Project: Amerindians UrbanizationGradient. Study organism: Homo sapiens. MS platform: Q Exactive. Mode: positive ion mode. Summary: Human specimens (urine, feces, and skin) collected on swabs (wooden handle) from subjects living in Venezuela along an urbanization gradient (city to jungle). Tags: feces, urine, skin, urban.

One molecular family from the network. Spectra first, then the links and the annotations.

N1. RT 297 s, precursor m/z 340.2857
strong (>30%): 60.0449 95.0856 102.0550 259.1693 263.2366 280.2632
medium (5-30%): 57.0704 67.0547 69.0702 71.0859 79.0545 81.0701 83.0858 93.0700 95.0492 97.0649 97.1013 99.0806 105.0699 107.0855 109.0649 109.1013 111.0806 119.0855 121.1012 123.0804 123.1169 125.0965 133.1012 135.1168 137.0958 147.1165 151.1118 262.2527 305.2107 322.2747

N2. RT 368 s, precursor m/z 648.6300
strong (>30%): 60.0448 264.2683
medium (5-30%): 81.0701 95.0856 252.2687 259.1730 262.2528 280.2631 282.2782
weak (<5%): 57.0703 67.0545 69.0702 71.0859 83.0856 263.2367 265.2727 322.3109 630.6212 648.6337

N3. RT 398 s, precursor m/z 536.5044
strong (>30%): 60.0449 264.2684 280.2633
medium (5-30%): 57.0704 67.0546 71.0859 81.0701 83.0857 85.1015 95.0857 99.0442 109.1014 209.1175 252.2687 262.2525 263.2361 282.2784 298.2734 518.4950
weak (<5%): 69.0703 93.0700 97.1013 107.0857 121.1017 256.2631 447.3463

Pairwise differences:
N2 vs N3: delta m/z 112.1256, +C8H16
N3 vs N1: delta m/z 196.2187, +C14H28

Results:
N3: Fragments are those of a ceramide. Mass fits Cer 34:2;O2, C34H65NO3, as [M+H]+.
N2: Fragments are those of a ceramide. Mass fits Cer 18:1;O2/24:1, C42H81NO3, as [M+H]+.
N1: Ion formula probably C20H38NO3+. This ion alone may not settle the call. (p = 0.84)
